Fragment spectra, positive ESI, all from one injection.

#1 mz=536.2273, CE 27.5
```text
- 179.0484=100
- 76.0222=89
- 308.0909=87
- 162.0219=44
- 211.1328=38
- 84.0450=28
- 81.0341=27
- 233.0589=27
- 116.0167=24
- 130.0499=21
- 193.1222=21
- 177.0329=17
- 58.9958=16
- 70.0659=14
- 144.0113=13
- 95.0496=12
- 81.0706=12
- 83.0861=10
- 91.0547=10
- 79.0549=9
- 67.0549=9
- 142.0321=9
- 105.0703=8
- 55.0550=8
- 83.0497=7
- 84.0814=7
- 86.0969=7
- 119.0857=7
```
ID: C22H38N3O10S+; most likely C22H37N3O10S as [M+H]+. No structure assigned. Likely class: Carboxylic acids and derivatives. Confidence 0.98.
Fragment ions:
  55.0550 C4H7+
  58.9958 C2H3S+
  67.0549 C5H7+
  70.0659 C4H8N+
  76.0222 C2H6NS+
  79.0549 C6H7+
  81.0341 C5H5O+
  81.0706 C6H9+
  83.0497 C5H7O+
  83.0861 C6H11+
  84.0450 C4H6NO+
  84.0814 C5H10N+
  86.0969 C5H12N+
  91.0547 C7H7+
  95.0496 C6H7O+
  105.0703 C8H9+
  116.0167 C4H6NOS+
  119.0857 C9H11+
  130.0499 C5H8NO3+
  142.0321 C6H8NOS+
  144.0113 C5H6NO2S+
  162.0219 C5H8NO3S+
  193.1222 C12H17O2+
  211.1328 C12H19O3+
  233.0589 C8H13N2O4S+
  308.0909 C10H18N3O6S+

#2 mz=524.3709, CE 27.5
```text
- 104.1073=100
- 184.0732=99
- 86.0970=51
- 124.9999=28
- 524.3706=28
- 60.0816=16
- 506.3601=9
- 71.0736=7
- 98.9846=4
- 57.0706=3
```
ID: lysophosphatidylcholine; LPC 18:0; C26H54NO7P; [M+H]+.
Fragment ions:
  60.0816 C3H10N+
  86.0970 C5H12N+
  98.9846 H4O4P+
  104.1073 C5H14NO+
  124.9999 C2H6O4P+
  184.0732 C5H15NO4P+
  506.3601 C26H53NO6P+ (H2O lost)
  524.3706 C26H55NO7P+ (precursor)

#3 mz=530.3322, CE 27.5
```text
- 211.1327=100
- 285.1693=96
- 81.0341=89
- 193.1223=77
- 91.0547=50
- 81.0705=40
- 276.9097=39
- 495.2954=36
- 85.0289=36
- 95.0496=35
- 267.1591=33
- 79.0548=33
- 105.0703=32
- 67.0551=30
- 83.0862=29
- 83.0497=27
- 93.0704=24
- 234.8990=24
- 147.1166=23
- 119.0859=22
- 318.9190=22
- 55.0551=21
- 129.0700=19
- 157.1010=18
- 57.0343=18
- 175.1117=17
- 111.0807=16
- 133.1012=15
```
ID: C27H48NO9+; most likely C27H44O9 as [M+NH4]+. No structure assigned. Confidence 0.96.
Fragment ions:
  55.0551 C4H7+
  57.0343 C3H5O+
  67.0551 C5H7+
  79.0548 C6H7+
  81.0341 C5H5O+
  81.0705 C6H9+
  83.0497 C5H7O+
  83.0862 C6H11+
  85.0289 C4H5O2+
  91.0547 C7H7+
  93.0704 C7H9+
  95.0496 C6H7O+
  105.0703 C8H9+
  111.0807 C7H11O+
  119.0859 C9H11+
  129.0700 C10H9+
  133.1012 C10H13+
  147.1166 C11H15+
  157.1010 C12H13+
  175.1117 C12H15O+
  193.1223 C12H17O2+
  211.1327 C12H19O3+
  267.1591 C15H23O4+
  285.1693 C15H25O5+
  495.2954 C27H43O8+ (H2O + NH3 lost)

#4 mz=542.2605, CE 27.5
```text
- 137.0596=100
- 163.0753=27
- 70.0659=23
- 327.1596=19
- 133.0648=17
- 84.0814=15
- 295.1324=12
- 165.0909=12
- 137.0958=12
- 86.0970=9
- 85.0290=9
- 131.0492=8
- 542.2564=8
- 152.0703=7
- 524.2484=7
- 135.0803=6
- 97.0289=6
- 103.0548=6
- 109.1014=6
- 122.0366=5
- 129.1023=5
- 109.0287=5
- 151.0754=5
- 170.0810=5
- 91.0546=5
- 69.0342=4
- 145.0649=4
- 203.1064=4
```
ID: Ion formula C26H40NO11+; adduct and structure open. Likely class: Lignan glycosides. Confidence 1.00.
Fragment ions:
  69.0342 C4H5O+
  85.0290 C4H5O2+
  91.0546 C7H7+
  97.0289 C5H5O2+
  103.0548 C8H7+
  109.0287 C6H5O2+
  109.1014 C8H13+
  131.0492 C9H7O+
  133.0648 C9H9O+
  135.0803 C9H11O+
  137.0596 C8H9O2+
  137.0958 C9H13O+
  145.0649 C10H9O+
  151.0754 C9H11O2+
  152.0703 C8H10NO2+
  163.0753 C10H11O2+
  165.0909 C10H13O2+
  170.0810 C8H12NO3+
  203.1064 C13H15O2+
  295.1324 C19H19O3+
  524.2484 C26H38NO10+ (H2O lost)
  542.2564 C26H40NO11+ (precursor)

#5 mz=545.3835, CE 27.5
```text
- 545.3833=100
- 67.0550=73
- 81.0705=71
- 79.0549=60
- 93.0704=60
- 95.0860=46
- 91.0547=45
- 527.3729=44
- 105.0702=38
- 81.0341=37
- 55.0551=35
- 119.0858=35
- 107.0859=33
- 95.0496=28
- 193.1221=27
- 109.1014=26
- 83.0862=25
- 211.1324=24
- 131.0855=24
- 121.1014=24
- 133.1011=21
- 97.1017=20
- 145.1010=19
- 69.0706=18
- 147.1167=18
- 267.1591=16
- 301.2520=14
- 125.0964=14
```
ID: Ion formula C33H53O6+; adduct and structure open. Confidence 0.94.
Fragment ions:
  55.0551 C4H7+
  67.0550 C5H7+
  69.0706 C5H9+
  79.0549 C6H7+
  81.0341 C5H5O+
  81.0705 C6H9+
  83.0862 C6H11+
  91.0547 C7H7+
  93.0704 C7H9+
  95.0496 C6H7O+
  95.0860 C7H11+
  97.1017 C7H13+
  105.0702 C8H9+
  107.0859 C8H11+
  109.1014 C8H13+
  119.0858 C9H11+
  121.1014 C9H13+
  125.0964 C8H13O+
  131.0855 C10H11+
  133.1011 C10H13+
  145.1010 C11H13+
  147.1167 C11H15+
  193.1221 C12H17O2+
  211.1324 C12H19O3+
  267.1591 C15H23O4+
  301.2520 C21H33O+
  527.3729 C33H51O5+ (H2O lost)
  545.3833 C33H53O6+ (precursor)

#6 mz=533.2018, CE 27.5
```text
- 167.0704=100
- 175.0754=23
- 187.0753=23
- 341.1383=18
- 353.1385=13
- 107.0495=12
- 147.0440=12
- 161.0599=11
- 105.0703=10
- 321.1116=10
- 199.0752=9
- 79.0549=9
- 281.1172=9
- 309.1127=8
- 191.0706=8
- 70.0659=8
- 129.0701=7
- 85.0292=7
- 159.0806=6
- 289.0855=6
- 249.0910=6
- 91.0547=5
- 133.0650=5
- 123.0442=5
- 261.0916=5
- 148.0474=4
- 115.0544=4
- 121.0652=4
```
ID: Ion formula C27H33O11+; adduct and structure open. Confidence 1.00.
Fragment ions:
  79.0549 C6H7+
  85.0292 C4H5O2+
  91.0547 C7H7+
  105.0703 C8H9+
  107.0495 C7H7O+
  115.0544 C9H7+
  121.0652 C8H9O+
  123.0442 C7H7O2+
  129.0701 C10H9+
  133.0650 C9H9O+
  147.0440 C9H7O2+
  159.0806 C11H11O+
  161.0599 C10H9O2+
  167.0704 C9H11O3+
  175.0754 C11H11O2+
  187.0753 C12H11O2+
  191.0706 C11H11O3+
  199.0752 C13H11O2+
  249.0910 C17H13O2+
  261.0916 C18H13O2+
  281.1172 C18H17O3+
  289.0855 C19H13O3+
  309.1127 C19H17O4+
  321.1116 C20H17O4+
  341.1383 C20H21O5+
  353.1385 C21H21O5+

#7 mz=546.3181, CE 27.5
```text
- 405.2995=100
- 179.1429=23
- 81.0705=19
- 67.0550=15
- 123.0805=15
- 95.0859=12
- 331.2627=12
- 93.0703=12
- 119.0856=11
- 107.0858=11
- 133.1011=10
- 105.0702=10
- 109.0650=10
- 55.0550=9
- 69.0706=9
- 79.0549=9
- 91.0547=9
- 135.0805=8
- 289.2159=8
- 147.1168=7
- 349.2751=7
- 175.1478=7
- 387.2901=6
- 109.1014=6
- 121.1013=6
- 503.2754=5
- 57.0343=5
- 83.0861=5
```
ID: Ion formula C27H49NO8P+; adduct and structure open. Likely class: Glycerophospholipids. Confidence 0.96.
Fragment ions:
  55.0550 C4H7+
  57.0343 C3H5O+
  67.0550 C5H7+
  69.0706 C5H9+
  79.0549 C6H7+
  81.0705 C6H9+
  83.0861 C6H11+
  91.0547 C7H7+
  93.0703 C7H9+
  95.0859 C7H11+
  105.0702 C8H9+
  107.0858 C8H11+
  109.0650 C7H9O+
  109.1014 C8H13+
  119.0856 C9H11+
  121.1013 C9H13+
  123.0805 C8H11O+
  133.1011 C10H13+
  135.0805 C9H11O+
  147.1168 C11H15+
  175.1478 C13H19+
  179.1429 C12H19O+
  289.2159 C19H29O2+
  331.2627 C22H35O2+
  349.2751 C22H37O3+
  387.2901 C25H39O3+
  405.2995 C25H41O4+

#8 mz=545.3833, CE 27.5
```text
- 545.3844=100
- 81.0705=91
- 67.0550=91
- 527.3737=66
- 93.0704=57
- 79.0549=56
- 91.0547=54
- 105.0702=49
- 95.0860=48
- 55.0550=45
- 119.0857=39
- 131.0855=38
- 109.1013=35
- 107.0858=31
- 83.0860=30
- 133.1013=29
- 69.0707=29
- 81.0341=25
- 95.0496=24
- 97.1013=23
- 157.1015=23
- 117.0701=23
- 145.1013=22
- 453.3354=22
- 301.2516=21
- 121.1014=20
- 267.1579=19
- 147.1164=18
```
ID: Ion formula C33H53O6+; adduct and structure open. Confidence 0.94.
Fragment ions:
  55.0550 C4H7+
  67.0550 C5H7+
  69.0707 C5H9+
  79.0549 C6H7+
  81.0341 C5H5O+
  81.0705 C6H9+
  83.0860 C6H11+
  91.0547 C7H7+
  93.0704 C7H9+
  95.0496 C6H7O+
  95.0860 C7H11+
  97.1013 C7H13+
  105.0702 C8H9+
  107.0858 C8H11+
  109.1013 C8H13+
  117.0701 C9H9+
  119.0857 C9H11+
  121.1014 C9H13+
  131.0855 C10H11+
  133.1013 C10H13+
  145.1013 C11H13+
  147.1164 C11H15+
  157.1015 C12H13+
  453.3354 C30H45O3+ (C3H8O3 lost)
  527.3737 C33H51O5+ (H2O lost)
  545.3844 C33H53O6+ (precursor)

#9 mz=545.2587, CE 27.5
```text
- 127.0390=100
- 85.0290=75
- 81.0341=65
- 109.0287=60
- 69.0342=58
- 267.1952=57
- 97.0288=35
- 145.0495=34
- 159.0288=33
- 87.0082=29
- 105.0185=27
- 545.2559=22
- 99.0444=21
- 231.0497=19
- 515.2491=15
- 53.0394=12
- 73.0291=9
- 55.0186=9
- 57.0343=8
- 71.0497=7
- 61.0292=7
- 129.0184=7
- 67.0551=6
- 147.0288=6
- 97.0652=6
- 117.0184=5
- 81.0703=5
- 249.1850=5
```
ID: C26H41O12+; most likely C26H40O12 as [M+H]+. No structure assigned. Confidence 0.91.
Fragment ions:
  53.0394 C4H5+
  55.0186 C3H3O+
  57.0343 C3H5O+
  61.0292 C2H5O2+
  67.0551 C5H7+
  69.0342 C4H5O+
  71.0497 C4H7O+
  73.0291 C3H5O2+
  81.0341 C5H5O+
  81.0703 C6H9+
  85.0290 C4H5O2+
  87.0082 C3H3O3+
  97.0288 C5H5O2+
  97.0652 C6H9O+
  99.0444 C5H7O2+
  105.0185 C3H5O4+
  109.0287 C6H5O2+
  117.0184 C4H5O4+
  127.0390 C6H7O3+
  129.0184 C5H5O4+
  145.0495 C6H9O4+
  147.0288 C5H7O5+
  159.0288 C6H7O5+
  231.0497 C9H11O7+
  249.1850 C16H25O2+
  267.1952 C16H27O3+
  515.2491 C25H39O11+ (CH2O lost)
  545.2559 C26H41O12+ (precursor)

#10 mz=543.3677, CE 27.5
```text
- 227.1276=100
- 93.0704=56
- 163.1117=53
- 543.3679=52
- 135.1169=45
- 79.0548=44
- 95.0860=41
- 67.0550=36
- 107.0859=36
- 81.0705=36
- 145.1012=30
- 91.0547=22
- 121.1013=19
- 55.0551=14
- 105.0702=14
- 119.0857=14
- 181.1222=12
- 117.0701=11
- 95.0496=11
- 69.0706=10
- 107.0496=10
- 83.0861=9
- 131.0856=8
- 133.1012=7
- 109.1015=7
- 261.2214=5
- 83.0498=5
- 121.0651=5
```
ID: Ion formula C33H51O6+; adduct and structure open. Confidence 0.94.
Fragment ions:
  55.0551 C4H7+
  67.0550 C5H7+
  69.0706 C5H9+
  79.0548 C6H7+
  81.0705 C6H9+
  83.0498 C5H7O+
  83.0861 C6H11+
  91.0547 C7H7+
  93.0704 C7H9+
  95.0496 C6H7O+
  95.0860 C7H11+
  105.0702 C8H9+
  107.0496 C7H7O+
  107.0859 C8H11+
  109.1015 C8H13+
  117.0701 C9H9+
  119.0857 C9H11+
  121.0651 C8H9O+
  121.1013 C9H13+
  131.0856 C10H11+
  133.1012 C10H13+
  135.1169 C10H15+
  145.1012 C11H13+
  163.1117 C11H15O+
  181.1222 C11H17O2+
  227.1276 C12H19O4+
  261.2214 C18H29O+
  543.3679 C33H51O6+ (precursor)

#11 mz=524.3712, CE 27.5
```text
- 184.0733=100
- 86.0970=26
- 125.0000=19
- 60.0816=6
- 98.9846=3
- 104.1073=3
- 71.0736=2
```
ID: [M+H]+ of LPC 18:0, C26H54NO7P (rule-based lipid annotation). Branching and the place of the chain on the backbone are not determined.
Fragment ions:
  60.0816 C3H10N+
  86.0970 C5H12N+
  125.0000 C2H6O4P+
  184.0733 C5H15NO4P+

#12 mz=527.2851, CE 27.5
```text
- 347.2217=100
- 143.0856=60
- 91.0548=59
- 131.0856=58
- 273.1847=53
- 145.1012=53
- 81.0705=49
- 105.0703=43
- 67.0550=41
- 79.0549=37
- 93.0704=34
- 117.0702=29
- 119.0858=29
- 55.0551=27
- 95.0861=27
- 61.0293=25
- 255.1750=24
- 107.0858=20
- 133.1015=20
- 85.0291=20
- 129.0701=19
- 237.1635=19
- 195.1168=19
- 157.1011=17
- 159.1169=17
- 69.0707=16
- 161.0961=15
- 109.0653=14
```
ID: Ion formula C27H43O10+; adduct and structure open. Confidence 0.96.
Fragment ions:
  55.0551 C4H7+
  61.0293 C2H5O2+
  67.0550 C5H7+
  69.0707 C5H9+
  79.0549 C6H7+
  81.0705 C6H9+
  85.0291 C4H5O2+
  91.0548 C7H7+
  93.0704 C7H9+
  95.0861 C7H11+
  105.0703 C8H9+
  107.0858 C8H11+
  109.0653 C7H9O+
  117.0702 C9H9+
  119.0858 C9H11+
  129.0701 C10H9+
  131.0856 C10H11+
  133.1015 C10H13+
  143.0856 C11H11+
  145.1012 C11H13+
  157.1011 C12H13+
  159.1169 C12H15+
  161.0961 C11H13O+
  195.1168 C15H15+
  237.1635 C18H21+
  255.1750 C18H23O+
  273.1847 C18H25O2+
  347.2217 C21H31O4+

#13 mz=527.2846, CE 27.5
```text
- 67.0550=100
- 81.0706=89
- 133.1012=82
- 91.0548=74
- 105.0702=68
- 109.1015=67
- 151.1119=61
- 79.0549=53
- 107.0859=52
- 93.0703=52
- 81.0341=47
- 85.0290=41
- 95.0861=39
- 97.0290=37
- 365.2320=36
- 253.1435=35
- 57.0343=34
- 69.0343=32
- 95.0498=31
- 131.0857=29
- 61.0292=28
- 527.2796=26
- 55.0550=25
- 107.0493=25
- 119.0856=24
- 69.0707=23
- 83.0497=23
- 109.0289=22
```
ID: Ion formula C27H43O10+; adduct and structure open. Confidence 0.94.
Fragment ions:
  55.0550 C4H7+
  57.0343 C3H5O+
  61.0292 C2H5O2+
  67.0550 C5H7+
  69.0343 C4H5O+
  69.0707 C5H9+
  79.0549 C6H7+
  81.0341 C5H5O+
  81.0706 C6H9+
  83.0497 C5H7O+
  85.0290 C4H5O2+
  91.0548 C7H7+
  93.0703 C7H9+
  95.0498 C6H7O+
  95.0861 C7H11+
  97.0290 C5H5O2+
  105.0702 C8H9+
  107.0493 C7H7O+
  107.0859 C8H11+
  109.0289 C6H5O2+
  109.1015 C8H13+
  119.0856 C9H11+
  131.0857 C10H11+
  133.1012 C10H13+
  151.1119 C10H15O+
  253.1435 C14H21O4+
  365.2320 C21H33O5+
  527.2796 C27H43O10+ (precursor)

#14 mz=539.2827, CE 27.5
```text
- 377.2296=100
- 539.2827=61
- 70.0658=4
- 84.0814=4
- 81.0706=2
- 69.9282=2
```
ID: C26H44NaO10+; most likely C26H44O10 as [M+Na]+. No structure assigned. Confidence 0.97.
Fragment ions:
  377.2296 C20H34NaO5+
  539.2827 C26H44NaO10+ (precursor)

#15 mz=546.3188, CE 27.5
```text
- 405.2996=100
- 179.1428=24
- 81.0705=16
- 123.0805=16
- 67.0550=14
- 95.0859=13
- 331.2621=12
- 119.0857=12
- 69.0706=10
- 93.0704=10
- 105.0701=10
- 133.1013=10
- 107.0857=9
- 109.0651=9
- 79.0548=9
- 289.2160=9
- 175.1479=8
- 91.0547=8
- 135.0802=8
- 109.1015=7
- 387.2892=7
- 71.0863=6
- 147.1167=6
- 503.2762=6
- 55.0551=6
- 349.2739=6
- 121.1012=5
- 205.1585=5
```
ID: Ion formula C27H49NO8P+; adduct and structure open. Confidence 0.96.
Fragment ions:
  55.0551 C4H7+
  67.0550 C5H7+
  69.0706 C5H9+
  71.0863 C5H11+
  79.0548 C6H7+
  81.0705 C6H9+
  91.0547 C7H7+
  93.0704 C7H9+
  95.0859 C7H11+
  105.0701 C8H9+
  107.0857 C8H11+
  109.0651 C7H9O+
  109.1015 C8H13+
  119.0857 C9H11+
  121.1012 C9H13+
  123.0805 C8H11O+
  133.1013 C10H13+
  135.0802 C9H11O+
  147.1167 C11H15+
  175.1479 C13H19+
  179.1428 C12H19O+
  205.1585 C14H21O+
  289.2160 C19H29O2+
  349.2739 C22H37O3+
  387.2892 C25H39O3+
  405.2996 C25H41O4+
  503.2762 C25H44O8P+ (C2H5N lost)

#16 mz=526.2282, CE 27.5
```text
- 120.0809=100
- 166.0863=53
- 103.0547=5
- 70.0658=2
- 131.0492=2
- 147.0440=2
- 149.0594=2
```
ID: Ion formula C25H36NO11+; adduct and structure open. Confidence 0.99.
Fragment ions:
  103.0547 C8H7+
  120.0809 C8H10N+
  166.0863 C9H12NO2+

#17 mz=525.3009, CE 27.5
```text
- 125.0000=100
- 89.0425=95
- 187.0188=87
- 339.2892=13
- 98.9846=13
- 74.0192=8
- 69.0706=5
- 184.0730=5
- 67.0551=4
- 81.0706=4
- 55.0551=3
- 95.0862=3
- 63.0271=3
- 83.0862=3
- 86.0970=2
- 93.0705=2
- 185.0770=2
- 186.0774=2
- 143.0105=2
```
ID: Unassigned.

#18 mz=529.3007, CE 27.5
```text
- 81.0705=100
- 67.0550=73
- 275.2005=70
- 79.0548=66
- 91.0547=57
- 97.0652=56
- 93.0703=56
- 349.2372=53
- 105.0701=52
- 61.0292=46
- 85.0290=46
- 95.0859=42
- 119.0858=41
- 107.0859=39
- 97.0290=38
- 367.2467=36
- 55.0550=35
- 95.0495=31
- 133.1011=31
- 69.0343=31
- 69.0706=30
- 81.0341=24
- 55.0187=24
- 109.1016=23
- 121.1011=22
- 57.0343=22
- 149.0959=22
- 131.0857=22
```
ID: Ion formula C27H45O10+; adduct and structure open. Confidence 0.95.
Structure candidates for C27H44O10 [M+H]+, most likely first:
  CCC=CCC1C(=O)C=CC1CCCCCCCC(=O)OCC(O)COC1OC(CO)C(O)C(O)C1O: 0.11
  not listed: 0.89
Fragment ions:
  55.0187 C3H3O+
  55.0550 C4H7+
  57.0343 C3H5O+
  61.0292 C2H5O2+
  67.0550 C5H7+
  69.0343 C4H5O+
  69.0706 C5H9+
  79.0548 C6H7+
  81.0341 C5H5O+
  81.0705 C6H9+
  85.0290 C4H5O2+
  91.0547 C7H7+
  93.0703 C7H9+
  95.0495 C6H7O+
  95.0859 C7H11+
  97.0290 C5H5O2+
  97.0652 C6H9O+
  105.0701 C8H9+
  107.0859 C8H11+
  109.1016 C8H13+
  119.0858 C9H11+
  121.1011 C9H13+
  131.0857 C10H11+
  133.1011 C10H13+
  149.0959 C10H13O+
  275.2005 C18H27O2+
  349.2372 C21H33O4+

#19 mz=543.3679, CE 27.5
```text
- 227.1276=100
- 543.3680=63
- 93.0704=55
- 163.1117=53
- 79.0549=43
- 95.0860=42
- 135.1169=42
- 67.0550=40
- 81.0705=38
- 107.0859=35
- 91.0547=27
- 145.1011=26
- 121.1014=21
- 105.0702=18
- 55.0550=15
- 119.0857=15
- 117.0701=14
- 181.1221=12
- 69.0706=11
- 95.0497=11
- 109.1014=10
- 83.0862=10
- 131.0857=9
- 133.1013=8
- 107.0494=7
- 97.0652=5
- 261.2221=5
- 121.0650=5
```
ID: Ion formula C33H51O6+; adduct and structure open. Confidence 0.94.
Fragment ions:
  55.0550 C4H7+
  67.0550 C5H7+
  69.0706 C5H9+
  79.0549 C6H7+
  81.0705 C6H9+
  83.0862 C6H11+
  91.0547 C7H7+
  93.0704 C7H9+
  95.0497 C6H7O+
  95.0860 C7H11+
  97.0652 C6H9O+
  105.0702 C8H9+
  107.0494 C7H7O+
  107.0859 C8H11+
  109.1014 C8H13+
  117.0701 C9H9+
  119.0857 C9H11+
  121.0650 C8H9O+
  121.1014 C9H13+
  131.0857 C10H11+
  133.1013 C10H13+
  135.1169 C10H15+
  145.1011 C11H13+
  163.1117 C11H15O+
  181.1221 C11H17O2+
  227.1276 C12H19O4+
  261.2221 C18H29O+
  543.3680 C33H51O6+ (precursor)

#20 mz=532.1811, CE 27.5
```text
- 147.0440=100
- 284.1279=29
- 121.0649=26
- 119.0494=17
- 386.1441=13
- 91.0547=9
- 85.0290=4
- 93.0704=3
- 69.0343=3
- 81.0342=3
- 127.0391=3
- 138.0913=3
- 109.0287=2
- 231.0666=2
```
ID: C26H30NO11+; most likely C26H29NO11 as [M+H]+. No structure assigned. Confidence 0.98.
Structure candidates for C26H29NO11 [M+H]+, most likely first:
  O=C(O)CC(=O)OCC1OC(Oc2ccc(CCNC(=O)C=Cc3ccc(O)cc3)cc2)C(O)C(O)C1O (in silico): 0.14
  O=C(O)CC(=O)OCC1OC(Oc2ccc(C=CC(=O)NCCc3ccc(O)cc3)cc2)C(O)C(O)C1O (in silico): 0.05
  not listed: 0.81
Fragment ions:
  85.0290 C4H5O2+
  91.0547 C7H7+
  119.0494 C8H7O+
  121.0649 C8H9O+
  147.0440 C9H7O2+
  284.1279 C17H18NO3+
  386.1441 C17H24NO9+

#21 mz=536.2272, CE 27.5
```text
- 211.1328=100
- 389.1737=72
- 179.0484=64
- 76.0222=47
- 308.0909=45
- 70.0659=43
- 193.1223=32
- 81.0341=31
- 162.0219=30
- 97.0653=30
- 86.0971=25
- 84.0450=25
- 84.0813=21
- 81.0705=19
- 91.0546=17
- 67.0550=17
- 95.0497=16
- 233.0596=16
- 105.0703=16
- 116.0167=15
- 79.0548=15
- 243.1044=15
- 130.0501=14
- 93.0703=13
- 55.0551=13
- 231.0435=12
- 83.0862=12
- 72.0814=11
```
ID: C22H38N3O10S+; most likely C22H37N3O10S as [M+H]+. No structure assigned. Likely class: Carboxylic acids and derivatives. Confidence 0.93.
Fragment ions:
  55.0551 C4H7+
  67.0550 C5H7+
  70.0659 C4H8N+
  72.0814 C4H10N+
  76.0222 C2H6NS+
  79.0548 C6H7+
  81.0341 C5H5O+
  81.0705 C6H9+
  83.0862 C6H11+
  84.0450 C4H6NO+
  84.0813 C5H10N+
  86.0971 C5H12N+
  91.0546 C7H7+
  93.0703 C7H9+
  95.0497 C6H7O+
  97.0653 C6H9O+
  105.0703 C8H9+
  116.0167 C4H6NOS+
  130.0501 C5H8NO3+
  162.0219 C5H8NO3S+
  193.1223 C12H17O2+
  211.1328 C12H19O3+
  308.0909 C10H18N3O6S+
  389.1737 C17H29N2O6S+

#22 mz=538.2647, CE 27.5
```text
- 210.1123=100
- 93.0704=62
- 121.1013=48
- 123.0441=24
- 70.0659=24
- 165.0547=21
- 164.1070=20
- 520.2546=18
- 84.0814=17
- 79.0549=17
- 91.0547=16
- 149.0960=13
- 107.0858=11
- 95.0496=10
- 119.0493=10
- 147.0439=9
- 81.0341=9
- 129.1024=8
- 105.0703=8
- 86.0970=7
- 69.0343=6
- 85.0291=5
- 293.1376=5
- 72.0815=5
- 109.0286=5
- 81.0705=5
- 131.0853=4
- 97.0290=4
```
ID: Ion formula C27H40NO10+; adduct and structure open. Confidence 0.94.
Fragment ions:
  69.0343 C4H5O+
  70.0659 C4H8N+
  72.0815 C4H10N+
  79.0549 C6H7+
  81.0341 C5H5O+
  81.0705 C6H9+
  84.0814 C5H10N+
  85.0291 C4H5O2+
  86.0970 C5H12N+
  91.0547 C7H7+
  93.0704 C7H9+
  95.0496 C6H7O+
  105.0703 C8H9+
  107.0858 C8H11+
  109.0286 C6H5O2+
  119.0493 C8H7O+
  121.1013 C9H13+
  123.0441 C7H7O2+
  131.0853 C10H11+
  147.0439 C9H7O2+
  149.0960 C10H13O+
  164.1070 C10H14NO+
  165.0547 C9H9O3+
  210.1123 C11H16NO3+
  520.2546 C27H38NO9+ (H2O lost)

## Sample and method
Study organism: Vachellia farnesiana
Acquired on: Q Exactive
Study: Reference metabolome of Vachellia farnesiana, several tissues, redundant spectra removed
